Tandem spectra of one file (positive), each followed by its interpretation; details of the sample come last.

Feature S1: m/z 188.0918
55.9349  80; 56.9653  85; 69.0703  86 (C5H9+ loss of C3H5NO4); 79.0543  81 (C6H7+ loss of C2H7NO4); 81.0701  190 (C6H9+ loss of C2H5NO4); 95.0856  148 (C7H11+ loss of CH3NO4); 97.0649  92 (C6H9O+ loss of C2H5NO3); 97.1012  79 (C7H13+ loss of CHNO4); 107.0492  114 (C7H7O+ loss of CH7NO3); 107.0855  97; 109.0648  329 (C7H9O+ loss of CH5NO3); 111.0441  80 (C6H7O2+ loss of C2H7NO2); 118.0463  96; 123.0804  258; 125.0596  139 (C7H9O2+ loss of CH5NO2); 125.0960  169; 127.0754  79 (C7H11O2+ loss of CH3NO2); 135.0442  136 (C8H7O2+ loss of 2 H2O + NH3); 141.0910  170; 143.1067  78; 144.0255  212; 151.0755  106; 153.0310  314; 153.0546  298 (C8H9O3+ loss of H2O + NH3); 163.9405  98; 169.0865  78; 171.0652  1000 (C8H11O4+ loss of NH3); 172.0690  103
What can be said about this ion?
C8H14NO4+; most likely C8H10O4 as [M+NH4]+. No structure assigned. Estimated probability 0.97. Elutes at 1.0 min.

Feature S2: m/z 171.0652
55.0548  185 (C4H7+ loss of C4H4O4); 72.0447  224; 79.0545  429 (C6H7+ loss of C2H4O4); 81.0701  316 (C6H9+ loss of C2H2O4); 83.0494  154 (C5H7O+ loss of C3H4O3); 83.0857  195 (C6H11+ loss of C2O4); 84.9599  123; 88.9526  157; 89.0710  413; 93.0699  168 (C7H9+ loss of CH2O4); 95.0492  154 (C6H7O+ loss of C2H4O3); 97.0649  321 (C6H9O+ loss of C2H2O3); 97.1011  160; 107.0492  739 (C7H7O+ loss of CH2O2 + H2O); 107.0858  159; 109.0648  1000 (C7H9O+ loss of CH2O3); 111.0440  491 (C6H7O2+ loss of C2H4O2); 111.0804  179; 125.0597  655 (C7H9O2+ loss of CH2O2); 125.0961  188; 126.0630  134; 130.9664  311; 135.0440  449 (C8H7O2+ loss of 2 H2O); 139.0391  776 (C7H7O3+ loss of CH4O); 148.9771  687; 153.0547  724 (C8H9O3+ loss of H2O); 153.0909  209; 171.0653  737 (precursor)
What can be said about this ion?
Ion formula C8H11O4+; adduct and structure open. Estimated probability 1.00. May be an in-source fragment of S1. Elutes at 1.1 min.

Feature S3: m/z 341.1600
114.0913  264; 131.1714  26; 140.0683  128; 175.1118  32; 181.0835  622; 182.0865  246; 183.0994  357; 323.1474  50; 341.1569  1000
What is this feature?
No annotation. Elutes at 1.1 min.

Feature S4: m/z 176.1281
81.0700  63 (C6H9+ loss of C2H9NO3); 95.0855  44 (C7H11+ loss of CH7NO3); 97.0648  671 (C6H9O+ loss of C2H9NO2); 98.0682  49; 99.0804  75 (C6H11O+ loss of C2H7NO2); 123.0804  62; 125.0024  75; 128.9507  105; 135.9453  45; 141.0909  1000 (C8H13O2+ loss of H2O + NH3); 142.0944  106; 146.9612  65; 159.1017  51 (C8H15O3+ loss of NH3)
What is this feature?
C8H18NO3+; most likely C8H14O3 as [M+NH4]+. No structure assigned. Estimated probability 0.97. Elutes at 1.2 min.
Structure candidates for C8H14O3 [M+NH4]+, most likely first: 5% 5-ethyl-5-[(1R)-1-hydroxyethyl]oxolan-2-one, CCC1(C(C)O)CCC(=O)O1; 5% 4-ethyl-5-oxohexanoic acid, CCC(CCC(=O)O)C(C)=O; 4% 6-(1-hydroxyethyl)-5-methyloxan-2-one, CC(O)C1OC(=O)CCC1C; 86% other

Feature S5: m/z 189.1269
71.0495  50 (C4H7O+ loss of C9H10); 81.0701  43 (C6H9+ loss of C7H8O); 84.9598  62; 93.0699  93 (C7H9+ loss of C6H8O); 97.1013  80 (C7H13+ loss of C6H4O); 99.0442  173; 105.0698  192 (C8H9+ loss of C5H8O); 107.0856  68 (C8H11+ loss of C5H6O); 109.0647  71 (C7H9O+ loss of C6H8); 111.0805  58 (C7H11O+ loss of C6H6); 119.0856  97 (C9H11+ loss of C4H6O); 125.0964  71; 127.0754  157; 131.0855  75 (C10H11+ loss of C3H6O); 135.0803  46 (C9H11O+ loss of C4H6); 137.0597  195; 143.0857  62 (C11H11+ loss of C2H6O); 145.1011  174 (C11H13+ loss of C2H4O); 146.1085  58; 147.1168  1000 (C11H15+ loss of C2H2O); 148.1200  156; 153.0910  53; 155.0702  129; 156.0934  187 (C12H12+•); 171.1167  426 (C13H15+ loss of H2O); 172.1198  44; 173.0810  286; 189.1273  507 (precursor)
Annotation?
Best ion formula, uncertain: C13H17O+. Estimated probability 0.78. Elutes at 1.2 min.

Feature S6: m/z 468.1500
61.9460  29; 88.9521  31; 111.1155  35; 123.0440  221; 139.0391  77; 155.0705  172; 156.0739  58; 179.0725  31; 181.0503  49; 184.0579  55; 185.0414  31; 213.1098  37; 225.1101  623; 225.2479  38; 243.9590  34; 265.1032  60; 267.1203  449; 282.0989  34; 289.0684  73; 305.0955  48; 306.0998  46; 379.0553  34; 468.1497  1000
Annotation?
Unknown. Elutes at 1.4 min.

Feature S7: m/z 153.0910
55.0183  44 (C3H3O+ loss of C6H10O); 56.9653  95; 59.0496  214 (C3H7O+ loss of C6H6O); 79.0544  91 (C6H7+ loss of C3H6O2); 81.0701  51 (C6H9+ loss of C3H4O2); 83.0493  64 (C5H7O+ loss of C4H6O); 93.0699  114 (C7H9+ loss of C2H4O2); 95.0492  1000 (C6H7O+ loss of C3H6O); 96.0524  71; 97.0648  58 (C6H9O+ loss of C3H4O); 107.0492  119 (C7H7O+ loss of C2H6O); 107.0855  86 (C8H11+ loss of CH2O2); 109.0648  110 (C7H9O+ loss of C2H4O); 111.0441  193 (C6H7O2+ loss of C3H6); 111.0805  400 (C7H11O+ loss of C2H2O); 125.0598  165 (C7H9O2+ loss of C2H4); 135.0445  41; 135.0805  70 (C9H11O+ loss of H2O); 153.0911  162 (precursor)
Annotation?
Ion formula C9H13O2+; adduct and structure open. Estimated probability 1.00. Elutes at 0.6 min.

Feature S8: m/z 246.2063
62.0605  105; 73.0288  132 (C3H5O2+ loss of C10H23NO); 75.0442  26 (C3H7O2+ loss of C10H21NO); 85.0285  44 (C4H5O2+ loss of C9H23NO); 85.0649  32 (C5H9O+ loss of C8H19NO2); 89.0233  25 (C3H5O3+ loss of C10H23N); 97.0285  34 (C5H5O2+ loss of C8H23NO); 99.0441  123 (C5H7O2+ loss of C8H21NO); 102.0914  463; 103.0947  32; 106.0862  32; 123.1164  50 (C9H15+ loss of C4H13NO3); 125.0600  41 (C7H9O2+ loss of C6H19NO); 130.0499  81; 146.1176  93; 153.0548  78; 169.0493  29; 182.0814  45; 187.0275  40; 199.0280  38; 201.0427  25; 210.0759  33; 215.0540  45; 217.0380  89; 219.0540  30; 228.1592  35; 235.0487  27; 246.2063  1000 (precursor)
Best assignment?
Ion formula C13H28NO3+; adduct and structure open. Estimated probability 0.92. Elutes at 0.4 min.

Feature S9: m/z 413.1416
140.0681  80; 185.0415  37 (C6H10NaO5+); 189.0518  49 (C9H10NaO3+); 225.1104  16 (C10H18NaO4+ loss of C7H8O6); 226.1127  17; 239.8867  8; 250.0806  104 (C11H15NaO5+•); 251.0888  150 (C11H16NaO5+ loss of C6H10O5); 252.0918  29; 294.2969  8; 383.1307  8 (C16H24NaO9+ loss of CH2O); 413.1417  1000 (precursor)
Which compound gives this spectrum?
C17H26NaO10+; most likely C17H26O10 as [M+Na]+. No structure assigned. Estimated probability 0.99. Elutes at 0.9 min.
Structure candidates for C17H26O10 [M+Na]+, most likely first: 48% COc1cc(CC(O)CO)cc(OC)c1OC1OC(CO)C(O)C(O)C1O; 52% other

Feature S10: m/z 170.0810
55.0548  166 (C4H7+ loss of C4H5NO3); 56.9653  127; 71.0495  154 (C4H7O+ loss of C4H5NO2); 72.0447  194 (C3H6NO+ loss of C5H6O2); 79.0545  140 (C6H7+ loss of C2H5NO3); 81.0336  138 (C5H5O+ loss of C3H7NO2); 81.0701  212 (C6H9+ loss of C2H3NO3); 83.0494  167 (C5H7O+ loss of C3H5NO2); 83.0857  130 (C6H11+ loss of C2HNO3); 84.0446  136 (C4H6NO+ loss of C4H6O2); 89.0710  268; 95.0492  193 (C6H7O+ loss of C2H5NO2); 95.0856  134 (C7H11+ loss of CHNO3); 97.0647  138 (C6H9O+ loss of C2H3NO2); 107.0856  148; 109.0285  593 (C6H5O2+ loss of C2H7NO); 109.0649  295 (C7H9O+ loss of CH3NO2); 111.0441  323 (C6H7O2+ loss of C2H5NO); 123.0805  196; 125.0597  210 (C7H9O2+ loss of CH3NO); 126.0313  165 (C6H6O3+•); 126.0550  255 (C6H8NO2+ loss of C2H4O); 128.9508  137; 139.0393  138 (C7H7O3+ loss of CH5N); 141.0546  798 (C7H9O3+ loss of CH3N); 146.9941  186; 152.0704  181 (C8H10NO2+ loss of H2O); 170.0812  1000 (precursor)
Annotation?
Ion formula C8H12NO3+; adduct and structure open. Estimated probability 1.00. Elutes at 0.4 min.

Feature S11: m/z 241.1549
58.0656  25 (C3H8N+ loss of C9H13NO3); 69.0338  8 (C4H5O+ loss of C8H16N2O2); 73.0288  11 (C3H5O2+ loss of C9H16N2O); 81.0336  9 (C5H5O+ loss of C7H16N2O2); 84.0809  17 (C5H10N+ loss of C7H11NO3); 85.0285  14 (C4H5O2+ loss of C8H16N2O); 86.0602  10 (C4H8NO+ loss of C8H13NO2); 87.0442  29 (C4H7O2+ loss of C8H14N2O); 97.0284  20 (C5H5O2+ loss of C7H16N2O); 99.0442  19 (C5H7O2+ loss of C7H14N2O); 109.0286  12 (C6H5O2+ loss of C6H16N2O); 112.0394  11 (C5H6NO2+ loss of C7H15NO); 126.0549  23 (C6H8NO2+ loss of C6H13NO); 127.0391  12 (C6H7O3+ loss of C6H14N2); 128.1071  15 (C7H14NO+ loss of C5H7NO2); 148.0752  10 (C9H10NO+ loss of C3H11NO2); 150.0547  9; 152.0707  10 (C8H10NO2+ loss of C4H11NO); 164.0699  30 (C9H10NO2+ loss of C3H11NO); 187.0601  10; 194.0808  8; 196.0968  95 (C10H14NO3+ loss of C2H7N); 205.0707  9; 210.0764  9; 222.0751  8; 224.0898  11; 224.1285  9 (C12H18NO3+ loss of NH3); 241.1547  1000 (precursor)
Which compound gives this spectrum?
Best ion formula, uncertain: C12H21N2O3+. Estimated probability 0.78. Elutes at 0.4 min.

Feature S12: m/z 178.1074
55.0183  77 (C3H3O+ loss of C4H13NO3); 56.9652  118; 58.0656  107; 69.0702  396 (C5H9+ loss of C2H7NO4); 73.0287  194 (C3H5O2+ loss of C4H11NO2); 81.0702  79 (C6H9+ loss of CH7NO4); 83.0492  101 (C5H7O+ loss of C2H9NO3); 85.0286  88 (C4H5O2+ loss of C3H11NO2); 85.0649  191 (C5H9O+ loss of C2H7NO3); 91.0543  163; 97.0649  962 (C6H9O+ loss of CH7NO3); 98.0680  84; 105.0335  406; 113.0597  622 (C6H9O2+ loss of CH7NO2); 115.0752  148 (C6H11O2+ loss of CH5NO2); 119.0492  599; 125.0597  747 (C7H9O2+ loss of 2 H2O + NH3); 128.9507  226; 131.0703  277 (C6H11O3+ loss of CH5NO); 133.0646  75; 135.9451  78; 137.0597  118; 143.0703  1000 (C7H11O3+ loss of H2O + NH3); 144.0736  90; 146.9614  99; 147.0441  767; 149.0120  145; 161.0813  194 (C7H13O4+ loss of NH3)
What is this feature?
C7H16NO4+; most likely C7H12O4 as [M+NH4]+. No structure assigned. Estimated probability 0.98. Elutes at 0.4 min.

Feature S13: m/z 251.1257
59.0496  35 (C3H7O+ loss of C9H13NaO3); 81.0700  43 (C6H9+ loss of C6H11NaO4); 84.9598  22; 95.0856  21 (C7H11+ loss of C5H9NaO4); 97.0648  13 (C6H9O+ loss of C6H11NaO3); 99.0441  18 (C5H7O2+ loss of C7H13NaO2); 104.1068  18; 107.0854  14 (C8H11+ loss of C4H9NaO4); 109.0648  39 (C7H9O+ loss of C5H11NaO3); 123.0805  18; 135.0807  12 (C9H11O+ loss of C3H9NaO3); 155.0702  14 (C8H11O3+ loss of C4H9NaO); 155.1068  38 (C9H15O2+ loss of C3H5NaO2); 161.0590  13; 179.0682  12 (C8H12NaO3+ loss of C4H8O); 186.0546  35; 197.1172  91 (C11H17O3+ loss of CH3NaO); 204.9330  14; 210.9518  15; 215.1281  46 (C11H19O4+ loss of CHNa); 216.1381  13; 218.0808  14; 227.0223  12; 228.9135  13; 229.0385  16; 232.9279  54; 233.1168  14; 251.1253  1000 (precursor)
Annotation?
C12H20NaO4+; most likely C12H20O4 as [M+Na]+. No structure assigned. This ion alone may not settle the call. Estimated probability 0.91. Elutes at 1.1 min.

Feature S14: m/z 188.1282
55.0547  206 (C4H7+ loss of C5H11NO3); 55.9349  277; 56.9652  264; 67.0545  252 (C5H7+ loss of C4H11NO3); 71.0494  215 (C4H7O+ loss of C5H11NO2); 81.0701  658 (C6H9+ loss of C3H9NO3); 83.0494  203 (C5H7O+ loss of C4H11NO2); 95.0493  413 (C6H7O+ loss of C3H11NO2); 95.0857  351 (C7H11+ loss of C2H7NO3); 97.1011  239 (C7H13+ loss of C2H5NO3); 99.0441  328 (C5H7O2+ loss of C4H11NO); 99.0803  209 (C6H11O+ loss of C3H7NO2); 105.9349  201; 109.0648  372 (C7H9O+ loss of C2H9NO2); 109.1012  302 (C8H13+ loss of CH5NO3); 111.0442  365 (C6H7O2+ loss of C3H11NO); 111.0805  360 (C7H11O+ loss of C2H7NO2); 123.0804  763; 125.0959  375; 127.0756  221 (C7H11O2+ loss of C2H7NO); 128.9508  238; 141.0913  313 (C8H13O2+ loss of CH5NO); 142.1227  1000; 151.0753  255; 153.0909  382 (C9H13O2+ loss of H2O + NH3); 163.9406  347; 170.1176  288 (C9H16NO2+ loss of H2O); 181.9512  211
Identity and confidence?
Ion formula C9H18NO3+; adduct and structure open. Estimated probability 0.99. Elutes at 0.7 min.

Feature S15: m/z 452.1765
57.0340  139 (C3H5O+); 61.0288  42 (C2H5O2+); 69.0338  178 (C4H5O+); 73.0287  256 (C3H5O2+); 85.0286  443 (C4H5O2+); 87.0441  121 (C4H7O2+); 97.0285  418 (C5H5O2+); 103.0386  42 (C4H7O3+); 109.0285  446 (C6H5O2+); 115.0390  332 (C5H7O3+); 127.0390  170 (C6H7O3+); 132.0656  67; 133.0496  391 (C5H9O4+); 141.0546  1000 (C7H9O3+); 142.0578  77; 145.0499  188 (C6H9O4+); 150.0759  89 (C5H12NO4+); 153.0548  72 (C8H9O3+); 165.0546  70 (C9H9O3+); 168.0656  64 (C8H10NO3+); 177.0545  149 (C10H9O3+); 207.0658  75 (C11H11O4+); 219.0652  70 (C12H11O4+); 237.0760  110 (C12H13O5+)
What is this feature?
C18H30NO12+; most likely C18H26O12 as [M+NH4]+. No structure assigned. Likely class: Organooxygen compounds. Estimated probability 0.97. Elutes at 0.5 min.
Structure candidates for C18H26O12 [M+NH4]+, most likely first: 30% COc1cc(OC2OC(COC3OCC(O)C(O)C3O)C(O)C(O)C2O)ccc1O; 11% Capparoside a, COc1cc(O)ccc1OC1OC(COC2OCC(O)C(O)C2O)C(O)C(O)C1O; 59% other

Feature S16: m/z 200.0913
71.0494  131 (C4H7O+ loss of C5H7NO3); 74.0967  51; 84.0446  262 (C4H6NO+ loss of C5H8O3); 93.0700  74 (C7H9+ loss of C2H5NO4); 95.0492  175 (C6H7O+ loss of C3H7NO3); 97.0649  62 (C6H9O+ loss of C3H5NO3); 99.0441  68 (C5H7O2+ loss of C4H7NO2); 109.0648  92 (C7H9O+ loss of C2H5NO3); 113.0598  54 (C6H9O2+ loss of C3H5NO2); 114.0550  82 (C5H8NO2+ loss of C4H6O2); 123.0442  68 (C7H7O2+ loss of C2H7NO2); 123.0804  59; 128.9508  153; 130.0499  1000 (C5H8NO3+ loss of C4H6O); 131.0534  58; 135.0805  107; 137.0598  146 (C8H9O2+ loss of CH5NO2); 139.0753  73 (C8H11O2+ loss of CH3NO2); 140.0467  48; 141.0548  70 (C7H9O3+ loss of C2H5NO); 142.0499  112 (C6H8NO3+ loss of C3H6O); 146.9614  74; 155.0703  249 (C8H11O3+ loss of CH3NO); 158.9615  52; 165.0911  71; 181.0851  72; 183.1018  64; 200.0922  160 (precursor)
Best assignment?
Ion formula C9H14NO4+; adduct and structure open. Estimated probability 1.00. Elutes at 0.6 min.
Structure candidates for C9H13NO4 [M+H]+, most likely first: 20% 5-oxo-1-(3-oxobutyl)pyrrolidine-2-carboxylic acid, CC(=O)CCN1C(=O)CCC1C(=O)O; 4% 1-butanoyl-5-oxopyrrolidine-2-carboxylic acid, CCCC(=O)N1C(=O)CCC1C(=O)O; 3% O=C1CCC(C(=O)OCC=CCO)N1 (in silico); 73% other

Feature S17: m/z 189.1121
56.9653  390; 67.0547  287 (C5H7+ loss of C4H10O4); 69.0338  423 (C4H5O+ loss of C5H12O3); 69.0703  445 (C5H9+ loss of C4H8O4); 81.0702  481 (C6H9+ loss of C3H8O4); 82.0733  397; 83.0493  272 (C5H7O+ loss of C4H10O3); 83.0857  259 (C6H11+ loss of C3H6O4); 84.9598  565; 85.0649  560 (C5H9O+ loss of C4H8O3); 87.0440  360 (C4H7O2+ loss of C5H10O2); 93.0700  292 (C7H9+ loss of C2H8O4); 95.0492  1000 (C6H7O+ loss of C3H10O3); 97.1013  586 (C7H13+ loss of C2H4O4); 107.0856  440 (C8H11+ loss of CH6O4); 109.0651  321 (C7H9O+ loss of C2H8O3); 109.1012  618 (C8H13+ loss of CH4O4); 110.0684  292; 111.0803  431 (C7H11O+ loss of C2H6O3); 113.0598  613 (C6H9O2+ loss of C3H8O2); 115.0392  292 (C5H7O3+ loss of C4H10O); 124.0841  349; 125.0960  733; 142.0946  472; 142.1228  345; 144.1383  258; 153.0913  787 (C9H13O2+ loss of 2 H2O); 170.1180  367
Identity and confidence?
Ion formula C9H17O4+; adduct and structure open. Estimated probability 0.98. Elutes at 0.8 min.

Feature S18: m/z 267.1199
73.0286  65 (C3H5O2+ loss of C9H15NaO3); 81.0701  22 (C6H9+ loss of C6H11NaO5); 84.9598  16; 85.0285  20 (C4H5O2+ loss of C8H15NaO3); 87.0442  19 (C4H7O2+ loss of C8H13NaO3); 89.0598  62 (C4H9O2+ loss of C8H11NaO3); 93.0698  16 (C7H9+ loss of C5H11NaO5); 95.0493  22 (C6H7O+ loss of C6H13NaO4); 97.0649  15 (C6H9O+ loss of C6H11NaO4); 99.0442  65 (C5H7O2+ loss of C7H13NaO3); 107.0854  19 (C8H11+ loss of C4H9NaO5); 109.0647  22 (C7H9O+ loss of C5H11NaO4); 121.0643  16 (C8H9O+ loss of C4H11NaO4); 123.0436  20 (C7H7O2+ loss of C5H13NaO3); 125.0600  20 (C7H9O2+ loss of C5H11NaO3); 127.0756  15 (C7H11O2+ loss of C5H9NaO3); 133.0860  27 (C6H13O3+ loss of C6H7NaO2); 149.0953  18 (C10H13O+ loss of C2H7NaO4); 163.0749  15 (C10H11O2+ loss of C2H9NaO3); 167.1068  18 (C10H15O2+ loss of C2H5NaO3); 203.0227  70; 209.0785  184 (C9H14NaO4+ loss of C3H6O); 225.1100  27 (C10H18NaO4+ loss of C2H2O); 227.0228  79; 245.0332  141; 249.0729  17; 249.1476  15; 267.1201  1000 (precursor)
Annotation?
C12H20NaO5+; most likely C12H20O5 as [M+Na]+. No structure assigned. Estimated probability 0.92. Elutes at 0.9 min.

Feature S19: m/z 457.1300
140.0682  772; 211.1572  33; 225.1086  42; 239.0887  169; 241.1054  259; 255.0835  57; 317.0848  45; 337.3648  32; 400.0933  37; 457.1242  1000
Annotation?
Unassigned. Elutes at 0.6 min.

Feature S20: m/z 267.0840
73.0286  69 (C3H5O2+ loss of C8H11NaO4); 85.0285  110 (C4H5O2+ loss of C7H11NaO4); 89.0597  68 (C4H9O2+ loss of C7H7NaO4); 99.0439  52 (C5H7O2+ loss of C6H9NaO4); 103.0388  58 (C4H7O3+ loss of C7H9NaO3); 113.9634  83; 125.0594  60 (C7H9O2+ loss of C4H7NaO4); 133.0650  74 (C9H9O+ loss of C2H7NaO5); 136.0619  204; 137.0598  66 (C8H9O2+ loss of C3H7NaO4); 147.0443  103 (C9H7O2+ loss of C2H9NaO4); 151.0752  53 (C9H11O2+ loss of C2H5NaO4); 153.0544  88 (C8H9O3+ loss of C3H7NaO3); 161.0595  107 (C10H9O2+ loss of CH7NaO4); 163.0753  58 (C10H11O2+ loss of CH5NaO4); 165.0552  98 (C9H9O3+ loss of C2H7NaO3); 165.0908  67 (C10H13O2+ loss of CH3NaO4); 177.0547  484 (C10H9O3+ loss of CH7NaO3); 178.0579  54; 179.0698  75 (C10H11O3+ loss of CH5NaO3); 189.0544  68 (C11H9O3+ loss of H7NaO3); 193.0855  182 (C11H13O3+ loss of H3NaO3); 195.1009  54; 205.0477  67 (C9H10NaO4+ loss of C2H6O2); 207.0653  169 (C11H11O4+ loss of H5NaO2); 221.0811  105; 231.0648  65; 267.0836  1000 (precursor)
What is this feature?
Ion formula C11H16NaO6+; adduct and structure open. This ion alone may not settle the call. Estimated probability 0.93. Elutes at 0.5 min.

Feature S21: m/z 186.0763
69.0338  137 (C4H5O+ loss of C4H7NO3); 81.0337  153 (C5H5O+ loss of C3H7NO3); 81.0701  175 (C6H9+ loss of C2H3NO4); 84.0445  90 (C4H6NO+ loss of C4H6O3); 84.9599  160; 85.0285  129 (C4H5O2+ loss of C4H7NO2); 95.0856  125 (C7H11+ loss of CHNO4); 97.0285  102 (C5H5O2+ loss of C3H7NO2); 99.0440  131 (C5H7O2+ loss of C3H5NO2); 104.1070  273; 109.0284  102 (C6H5O2+ loss of C2H7NO2); 109.0648  93 (C7H9O+ loss of CH3NO3); 111.0441  109 (C6H7O2+ loss of C2H5NO2); 112.0757  135 (C6H10NO+ loss of C2H2O3); 117.9798  151; 119.9751  100; 123.0804  278; 123.1169  133; 125.0597  177 (C7H9O2+ loss of CH3NO2); 126.0550  157 (C6H8NO2+ loss of C2H4O2); 127.0392  135 (C6H7O3+ loss of C2H5NO); 128.0706  268 (C6H10NO2+ loss of C2H2O2); 140.0704  88 (C7H10NO2+ loss of CH2O2); 151.0753  117; 153.0548  230; 154.0498  273 (C7H8NO3+ loss of CH4O); 168.0656  543 (C8H10NO3+ loss of H2O); 186.0761  1000 (precursor)
Best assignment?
Ion formula C8H12NO4+; adduct and structure open. Estimated probability 1.00. Elutes at 0.4 min.

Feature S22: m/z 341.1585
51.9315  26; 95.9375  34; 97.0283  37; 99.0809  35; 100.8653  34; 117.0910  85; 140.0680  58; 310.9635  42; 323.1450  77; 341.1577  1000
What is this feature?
No confident match or formula. Elutes at 0.8 min.

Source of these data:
Sample origin: Homo sapiens
Acquired on: Q Exactive
Material: arm skin swab
Time: day 4
Method: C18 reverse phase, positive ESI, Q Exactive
Extract: ethanol-water (9:1)
